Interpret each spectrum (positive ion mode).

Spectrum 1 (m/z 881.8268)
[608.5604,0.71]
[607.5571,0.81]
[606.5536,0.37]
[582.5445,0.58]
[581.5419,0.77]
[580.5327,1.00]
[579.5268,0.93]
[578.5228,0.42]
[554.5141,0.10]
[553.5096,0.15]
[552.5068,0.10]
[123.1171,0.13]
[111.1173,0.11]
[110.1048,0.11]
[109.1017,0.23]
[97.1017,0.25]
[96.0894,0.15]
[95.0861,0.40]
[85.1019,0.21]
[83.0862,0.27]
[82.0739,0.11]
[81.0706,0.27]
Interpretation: Composition C54H109N2O6+; not identified further. This ion alone may not settle the call. Estimated probability 0.94. RT 16.9 min. Collision energy 25.

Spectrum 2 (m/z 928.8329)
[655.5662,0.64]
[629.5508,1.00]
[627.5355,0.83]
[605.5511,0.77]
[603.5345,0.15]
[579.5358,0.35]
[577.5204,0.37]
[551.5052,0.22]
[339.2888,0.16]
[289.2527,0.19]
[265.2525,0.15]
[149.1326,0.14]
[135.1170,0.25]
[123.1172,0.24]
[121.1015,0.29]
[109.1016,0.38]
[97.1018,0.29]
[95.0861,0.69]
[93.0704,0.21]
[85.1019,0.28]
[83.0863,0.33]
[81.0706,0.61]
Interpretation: [M+NH4]+ of TG 56:4, C59H106O6 (rule-based lipid annotation). RT 16.7 min. Collision energy 25.

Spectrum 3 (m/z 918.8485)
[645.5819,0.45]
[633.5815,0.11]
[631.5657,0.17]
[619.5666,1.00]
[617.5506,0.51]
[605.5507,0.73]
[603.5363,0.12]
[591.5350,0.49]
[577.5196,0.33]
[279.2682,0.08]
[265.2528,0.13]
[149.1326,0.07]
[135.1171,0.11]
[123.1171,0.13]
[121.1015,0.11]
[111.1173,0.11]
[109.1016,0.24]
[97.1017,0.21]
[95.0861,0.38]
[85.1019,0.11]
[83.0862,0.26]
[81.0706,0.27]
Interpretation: Peaks explained: 95.0861 C7H11+, 81.0706 C6H9+. Level 3: TG 55:2 | C58H108O6 | [M+NH4]+. Only the total of carbons and double bonds is known. RT 17.0 min. Collision energy 25.

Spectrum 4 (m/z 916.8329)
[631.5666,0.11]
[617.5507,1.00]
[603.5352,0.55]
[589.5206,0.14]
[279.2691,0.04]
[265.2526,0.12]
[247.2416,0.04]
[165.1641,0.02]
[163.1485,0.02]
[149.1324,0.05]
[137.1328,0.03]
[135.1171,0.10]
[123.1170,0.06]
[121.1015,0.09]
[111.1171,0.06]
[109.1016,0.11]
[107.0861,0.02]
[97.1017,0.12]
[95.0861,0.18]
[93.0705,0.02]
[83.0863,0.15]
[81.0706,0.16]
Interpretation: Lipid: TG 55:3 (C58H106O6, [M+NH4]+). RT 16.7 min. Collision energy 25.

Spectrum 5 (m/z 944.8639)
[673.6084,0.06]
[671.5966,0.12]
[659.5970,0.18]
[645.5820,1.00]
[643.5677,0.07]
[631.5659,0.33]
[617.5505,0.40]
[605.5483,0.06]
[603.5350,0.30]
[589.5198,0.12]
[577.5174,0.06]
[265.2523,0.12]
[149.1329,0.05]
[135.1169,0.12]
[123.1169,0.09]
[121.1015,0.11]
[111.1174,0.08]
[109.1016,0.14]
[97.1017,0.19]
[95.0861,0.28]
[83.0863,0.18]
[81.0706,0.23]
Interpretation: triacylglycerol; TG 57:3; C60H110O6; [M+NH4]+. Only the total of carbons and double bonds is known. RT 17.0 min. Collision energy 25.

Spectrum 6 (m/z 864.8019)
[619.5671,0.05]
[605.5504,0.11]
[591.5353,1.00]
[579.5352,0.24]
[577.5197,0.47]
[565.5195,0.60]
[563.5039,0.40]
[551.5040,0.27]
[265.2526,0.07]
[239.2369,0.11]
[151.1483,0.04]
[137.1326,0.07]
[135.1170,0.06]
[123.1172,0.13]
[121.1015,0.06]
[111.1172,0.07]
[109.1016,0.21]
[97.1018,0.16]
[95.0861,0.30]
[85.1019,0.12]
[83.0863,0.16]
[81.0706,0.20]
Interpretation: Fragment formulas: 123.1172 C9H15+, 109.1016 C8H13+, 97.1018 C7H13+, 95.0861 C7H11+, 83.0863 C6H11+, 81.0706 C6H9+. triacylglycerol; TG 51:1; C54H102O6; [M+NH4]+. Sum composition; the individual chains are not resolved. RT 16.7 min. Collision energy 25.

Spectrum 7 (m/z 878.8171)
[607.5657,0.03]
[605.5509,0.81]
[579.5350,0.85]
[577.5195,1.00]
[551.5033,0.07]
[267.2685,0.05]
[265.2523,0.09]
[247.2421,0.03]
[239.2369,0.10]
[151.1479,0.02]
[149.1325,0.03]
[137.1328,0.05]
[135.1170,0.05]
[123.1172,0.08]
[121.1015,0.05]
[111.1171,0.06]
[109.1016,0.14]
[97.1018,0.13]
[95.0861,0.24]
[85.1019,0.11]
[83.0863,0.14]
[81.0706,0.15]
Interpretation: Fragments: 109.1016 C8H13+, 95.0861 C7H11+, 83.0863 C6H11+, 81.0706 C6H9+. triacylglycerol; TG 52:1; C55H104O6; [M+NH4]+. Sum composition; the individual chains are not resolved. RT 16.9 min. Collision energy 25.

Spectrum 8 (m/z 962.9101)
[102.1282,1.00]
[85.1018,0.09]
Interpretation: Composition C61H120NO6+; not identified further. Class: Glycerolipids. Estimated probability 0.99. RT 16.9 min. Collision energy 25.

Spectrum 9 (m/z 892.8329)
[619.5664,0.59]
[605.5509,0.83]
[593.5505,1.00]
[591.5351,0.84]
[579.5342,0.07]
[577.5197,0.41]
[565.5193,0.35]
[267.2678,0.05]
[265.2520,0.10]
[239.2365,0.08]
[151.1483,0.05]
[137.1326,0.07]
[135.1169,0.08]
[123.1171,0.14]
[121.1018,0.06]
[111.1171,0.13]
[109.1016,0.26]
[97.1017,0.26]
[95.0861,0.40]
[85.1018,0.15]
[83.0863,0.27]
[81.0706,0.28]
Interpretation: Fragments: 95.0861 C7H11+, 81.0706 C6H9+. [M+NH4]+ of TG 53:1, C56H106O6 (rule-based lipid annotation). Only the total of carbons and double bonds is known. RT 16.9 min. Collision energy 25.

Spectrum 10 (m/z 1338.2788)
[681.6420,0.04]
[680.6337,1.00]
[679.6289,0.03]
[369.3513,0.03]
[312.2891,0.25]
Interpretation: No annotation. RT 16.8 min. Collision energy 25.

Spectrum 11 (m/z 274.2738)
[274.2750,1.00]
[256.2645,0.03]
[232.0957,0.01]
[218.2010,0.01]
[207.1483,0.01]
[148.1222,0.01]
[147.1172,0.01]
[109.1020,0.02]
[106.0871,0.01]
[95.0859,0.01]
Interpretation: Composition C16H36NO2+; not identified further. Estimated probability 0.94. RT 16.8 min. Collision energy 25.
Ranked candidates for C16H35NO2 [M+H]+: 0.47 Lauryldiethanolamine, CCCCCCCCCCCCN(CCO)CCO; 0.53 something else

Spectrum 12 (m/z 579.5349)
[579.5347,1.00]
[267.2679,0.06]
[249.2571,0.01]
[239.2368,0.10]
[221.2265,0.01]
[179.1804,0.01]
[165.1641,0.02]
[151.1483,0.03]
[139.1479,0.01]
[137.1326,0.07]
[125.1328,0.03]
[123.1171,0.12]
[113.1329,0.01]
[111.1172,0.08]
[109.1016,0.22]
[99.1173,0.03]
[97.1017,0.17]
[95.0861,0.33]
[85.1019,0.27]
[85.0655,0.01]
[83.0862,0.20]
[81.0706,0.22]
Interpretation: Fragments: 109.1016 C8H13+, 95.0861 C7H11+, 85.1019 C6H13+. Composition C37H71O4+; not identified further. Class: Glycerolipids. Estimated probability 0.99. RT 16.9 min. Collision energy 25.

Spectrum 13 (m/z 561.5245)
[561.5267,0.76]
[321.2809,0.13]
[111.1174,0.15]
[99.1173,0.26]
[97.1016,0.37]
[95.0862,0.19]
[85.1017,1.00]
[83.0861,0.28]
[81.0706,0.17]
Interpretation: Main product ions: 97.1016 C7H13+, 85.1017 C6H13+, 83.0861 C6H11+. Ion formula probably C37H69O3+. Estimated probability 0.50. RT 16.8 min. Collision energy 25.

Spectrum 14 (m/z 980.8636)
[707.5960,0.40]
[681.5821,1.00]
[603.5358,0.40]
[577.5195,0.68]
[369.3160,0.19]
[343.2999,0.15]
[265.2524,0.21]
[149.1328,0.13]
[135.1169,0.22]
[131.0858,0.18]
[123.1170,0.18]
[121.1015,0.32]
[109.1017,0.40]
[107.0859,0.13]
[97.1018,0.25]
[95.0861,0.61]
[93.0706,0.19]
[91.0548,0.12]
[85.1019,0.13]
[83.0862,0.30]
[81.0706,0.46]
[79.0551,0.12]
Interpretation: [M+NH4]+ of TG 60:6, C63H110O6 (rule-based lipid annotation). RT 16.7 min. Collision energy 25.

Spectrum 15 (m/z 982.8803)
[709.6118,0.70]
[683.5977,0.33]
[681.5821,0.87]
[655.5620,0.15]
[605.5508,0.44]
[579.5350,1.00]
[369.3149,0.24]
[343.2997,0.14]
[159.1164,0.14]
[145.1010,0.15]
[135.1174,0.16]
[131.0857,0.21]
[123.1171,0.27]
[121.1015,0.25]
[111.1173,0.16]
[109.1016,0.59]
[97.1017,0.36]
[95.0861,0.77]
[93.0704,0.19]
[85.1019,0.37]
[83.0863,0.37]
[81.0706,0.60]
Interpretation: Level 3: TG 60:5 | C63H112O6 | [M+NH4]+. RT 17.0 min. Collision energy 25.

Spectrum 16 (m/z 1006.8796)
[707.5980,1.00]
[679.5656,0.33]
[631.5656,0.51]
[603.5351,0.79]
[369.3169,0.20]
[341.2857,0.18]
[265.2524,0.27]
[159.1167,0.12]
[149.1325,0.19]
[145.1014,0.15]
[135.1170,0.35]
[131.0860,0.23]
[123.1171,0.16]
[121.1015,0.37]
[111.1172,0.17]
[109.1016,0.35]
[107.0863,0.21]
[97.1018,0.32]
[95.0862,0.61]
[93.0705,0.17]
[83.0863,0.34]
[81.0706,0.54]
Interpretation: triacylglycerol; TG 62:7; C65H112O6; [M+NH4]+. RT 16.7 min. Collision energy 25.

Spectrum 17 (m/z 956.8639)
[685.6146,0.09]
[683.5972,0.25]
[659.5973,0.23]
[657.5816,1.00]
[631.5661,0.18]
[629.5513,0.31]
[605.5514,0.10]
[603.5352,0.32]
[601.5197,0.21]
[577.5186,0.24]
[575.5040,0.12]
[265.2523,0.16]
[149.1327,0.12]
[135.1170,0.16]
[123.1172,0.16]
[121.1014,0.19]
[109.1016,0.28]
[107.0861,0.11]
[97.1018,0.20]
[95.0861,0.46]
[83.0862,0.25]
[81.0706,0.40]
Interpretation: Level 3: TG 58:4 | C61H110O6 | [M+NH4]+. Sum composition; the individual chains are not resolved. RT 16.9 min. Collision energy 25.

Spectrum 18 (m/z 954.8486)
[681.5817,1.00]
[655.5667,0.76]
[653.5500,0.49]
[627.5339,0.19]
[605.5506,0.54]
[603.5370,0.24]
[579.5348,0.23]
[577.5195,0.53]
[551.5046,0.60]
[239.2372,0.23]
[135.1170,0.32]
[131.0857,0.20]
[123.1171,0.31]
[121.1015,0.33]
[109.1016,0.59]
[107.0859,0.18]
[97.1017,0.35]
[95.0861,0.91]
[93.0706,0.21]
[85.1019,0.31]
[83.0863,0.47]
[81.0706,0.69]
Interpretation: Peaks explained: 551.5046 C35H67O4+, 109.1016 C8H13+, 97.1017 C7H13+, 95.0861 C7H11+, 83.0863 C6H11+, 81.0706 C6H9+. Lipid: TG 58:5 (C61H108O6, [M+NH4]+). Sum composition; the individual chains are not resolved. RT 16.7 min. Collision energy 25.

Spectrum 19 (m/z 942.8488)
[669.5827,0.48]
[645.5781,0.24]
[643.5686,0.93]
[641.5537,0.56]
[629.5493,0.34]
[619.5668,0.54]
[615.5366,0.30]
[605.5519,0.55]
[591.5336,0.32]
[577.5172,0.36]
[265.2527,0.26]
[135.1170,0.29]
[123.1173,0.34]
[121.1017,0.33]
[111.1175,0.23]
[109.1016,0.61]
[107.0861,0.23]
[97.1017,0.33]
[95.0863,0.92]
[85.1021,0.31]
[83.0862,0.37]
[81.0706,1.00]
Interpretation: Fragments: 643.5686 C42H75O4+, 81.0706 C6H9+. triacylglycerol; TG 57:4; C60H108O6; [M+NH4]+. RT 16.8 min. Collision energy 25.

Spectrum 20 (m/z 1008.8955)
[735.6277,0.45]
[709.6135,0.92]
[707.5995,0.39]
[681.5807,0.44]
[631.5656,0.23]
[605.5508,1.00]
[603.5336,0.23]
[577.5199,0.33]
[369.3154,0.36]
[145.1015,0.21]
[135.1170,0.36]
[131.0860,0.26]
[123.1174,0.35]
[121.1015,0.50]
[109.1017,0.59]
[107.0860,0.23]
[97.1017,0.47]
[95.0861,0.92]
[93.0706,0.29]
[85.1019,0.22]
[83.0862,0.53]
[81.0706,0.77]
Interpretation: Level 3: TG 62:6 | C65H114O6 | [M+NH4]+. RT 16.9 min. Collision energy 25.

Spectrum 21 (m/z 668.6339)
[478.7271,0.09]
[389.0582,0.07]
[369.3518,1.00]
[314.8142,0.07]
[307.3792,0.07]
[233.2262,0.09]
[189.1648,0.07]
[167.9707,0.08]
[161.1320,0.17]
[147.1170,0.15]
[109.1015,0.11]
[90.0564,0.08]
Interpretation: Fragment formulas: 147.1170 C11H15+, 109.1015 C8H13+. cholesteryl ester; CE 18:1; C45H78O2; [M+NH4]+. RT 16.8 min. Collision energy 25.

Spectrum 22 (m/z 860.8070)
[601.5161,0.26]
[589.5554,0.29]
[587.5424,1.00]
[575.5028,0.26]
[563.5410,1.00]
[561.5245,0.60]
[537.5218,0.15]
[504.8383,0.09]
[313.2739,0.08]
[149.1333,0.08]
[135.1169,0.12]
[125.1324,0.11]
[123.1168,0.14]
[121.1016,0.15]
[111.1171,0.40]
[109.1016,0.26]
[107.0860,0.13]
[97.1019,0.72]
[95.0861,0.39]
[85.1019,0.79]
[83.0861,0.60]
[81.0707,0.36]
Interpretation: Ion formula probably C55H106NO5+. RT 16.8 min. Collision energy 25.

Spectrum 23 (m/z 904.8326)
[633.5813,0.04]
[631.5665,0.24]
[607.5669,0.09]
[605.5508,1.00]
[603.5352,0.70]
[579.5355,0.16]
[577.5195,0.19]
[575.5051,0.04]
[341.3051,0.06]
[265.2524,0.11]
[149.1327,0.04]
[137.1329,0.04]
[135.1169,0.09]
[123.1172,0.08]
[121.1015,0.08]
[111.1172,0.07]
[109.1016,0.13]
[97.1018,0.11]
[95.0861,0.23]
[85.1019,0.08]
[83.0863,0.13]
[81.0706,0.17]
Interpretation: Fragments: 579.5355 C37H71O4+, 109.1016 C8H13+, 97.1018 C7H13+, 95.0861 C7H11+, 83.0863 C6H11+, 81.0706 C6H9+. Lipid: TG 54:2 (C57H106O6, [M+NH4]+). Sum composition; the individual chains are not resolved. RT 16.9 min. Collision energy 25.

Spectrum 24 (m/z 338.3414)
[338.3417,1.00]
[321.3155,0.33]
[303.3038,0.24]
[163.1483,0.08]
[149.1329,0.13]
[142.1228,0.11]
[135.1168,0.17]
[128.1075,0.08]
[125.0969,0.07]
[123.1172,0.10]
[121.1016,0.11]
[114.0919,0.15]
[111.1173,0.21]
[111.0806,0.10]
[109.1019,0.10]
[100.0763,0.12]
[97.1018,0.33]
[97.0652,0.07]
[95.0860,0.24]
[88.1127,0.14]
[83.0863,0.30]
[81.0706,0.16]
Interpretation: Fragment formulas: 97.1018 C7H13+, 83.0863 C6H11+. Likely formula C22H43NO ([M+H]+, ion C22H44NO+). Class: Fatty Acyls. Estimated probability 0.96. RT 16.8 min. Collision energy 25.

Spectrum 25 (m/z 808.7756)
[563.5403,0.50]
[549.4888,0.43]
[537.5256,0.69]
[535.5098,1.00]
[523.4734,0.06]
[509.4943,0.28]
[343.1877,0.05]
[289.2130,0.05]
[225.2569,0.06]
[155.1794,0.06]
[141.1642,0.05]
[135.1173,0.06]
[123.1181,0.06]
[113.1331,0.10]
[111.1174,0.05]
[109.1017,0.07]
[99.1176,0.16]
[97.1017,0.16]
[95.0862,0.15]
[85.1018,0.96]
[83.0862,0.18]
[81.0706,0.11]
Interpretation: [M+NH4]+ of TG O-48:1, C51H98O5; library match, given at the level the spectrum supports. Only the total of carbons and double bonds is known. Belongs to ether triacylglycerol. RT 16.8 min. Collision energy 25.

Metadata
Organism or sample type: Homo sapiens
Instrument: Thermo Q Exactive Orbitrap
Method: positive ion mode
Genotype: STBD1 knockdown (shSTBD1)
Material: renal cancer cells
Medium: DMEM with 10% fetal bovine serum
Extract: methanol-chloroform lipid extraction
Strain: RCC4
Project: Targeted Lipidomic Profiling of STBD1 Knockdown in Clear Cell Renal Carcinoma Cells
